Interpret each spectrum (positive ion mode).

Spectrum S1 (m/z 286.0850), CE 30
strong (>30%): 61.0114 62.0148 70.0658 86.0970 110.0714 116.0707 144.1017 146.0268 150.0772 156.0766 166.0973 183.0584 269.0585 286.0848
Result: Peaks explained: 183.0584 C8H11N2OS+, 146.0268 C5H8NO2S+. Ion formula probably C11H16N3O4S+. Confidence 0.60. Eluted at 4.7 min.

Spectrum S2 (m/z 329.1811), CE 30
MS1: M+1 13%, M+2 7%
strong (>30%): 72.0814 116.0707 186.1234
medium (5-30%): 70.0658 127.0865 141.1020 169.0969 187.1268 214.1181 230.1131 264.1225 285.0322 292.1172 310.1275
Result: Peaks explained: 186.1234 C8H16N3O2+, 116.0707 C5H10NO2+, 72.0814 C4H10N+. Likely formula C14H24N4O5 ([M+H]+, ion C14H25N4O5+). Class: Carboxylic acids and derivatives. Confidence 0.94. Eluted at 4.8 min.
Ranked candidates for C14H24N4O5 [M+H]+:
- Asn-Val-Pro, CC(C)C(NC(=O)C(N)CC(N)=O)C(=O)N1CCCC1C(=O)O (0.54)
- other (0.46)

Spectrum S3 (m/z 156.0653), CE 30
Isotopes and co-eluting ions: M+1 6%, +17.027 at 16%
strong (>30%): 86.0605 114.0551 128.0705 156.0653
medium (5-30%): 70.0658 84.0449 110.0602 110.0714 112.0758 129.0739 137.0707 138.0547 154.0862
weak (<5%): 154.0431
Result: Main product ions: 138.0547 C7H8NO2+, 128.0705 C6H10NO2+, 114.0551 C5H8NO2+, 112.0758 C6H10NO+, 110.0602 C6H8NO+, 86.0605 C4H8NO+. Ion formula C7H10NO3+; adduct and structure open. Confidence 1.00. Eluted at 4.8 min.

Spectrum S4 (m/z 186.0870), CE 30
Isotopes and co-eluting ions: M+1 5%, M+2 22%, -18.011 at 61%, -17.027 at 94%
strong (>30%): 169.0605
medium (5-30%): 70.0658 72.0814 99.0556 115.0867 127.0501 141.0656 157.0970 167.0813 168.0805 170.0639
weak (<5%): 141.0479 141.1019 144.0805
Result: Assigned ions: 169.0605 C7H9N2O3+, 127.0501 C5H7N2O2+. Ion formula C7H12N3O3+; adduct and structure open. Confidence 1.00. Eluted at 4.8 min.
Ranked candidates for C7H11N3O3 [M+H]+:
- 2-(5-methyl-3,6-dioxopiperazin-2-yl)acetamide, CC1NC(=O)C(CC(N)=O)NC1=O (0.13)
- other (0.87)

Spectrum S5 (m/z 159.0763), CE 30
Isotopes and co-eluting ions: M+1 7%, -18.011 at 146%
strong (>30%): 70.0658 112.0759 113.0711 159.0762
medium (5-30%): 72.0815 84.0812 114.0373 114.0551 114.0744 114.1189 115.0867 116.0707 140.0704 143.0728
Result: Main product ions: 113.0711 C5H9N2O+, 70.0658 C4H8N+. Ion formula C6H11N2O3+; adduct and structure open. Confidence 1.00. Eluted at 4.8 min.

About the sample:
Species: Mus musculus gut microbiota
Mass spectrometer: Thermo Q Exactive Orbitrap
This injection: method: HILIC positive mode; material: culture medium of fecal microbiota; time: 24 h; treatment: 13C-inulin; dose: 4 g/L; chromatography: HILIC; SeQuant ZIC-HILIC (150 x 2.1mm, 5um)
Study: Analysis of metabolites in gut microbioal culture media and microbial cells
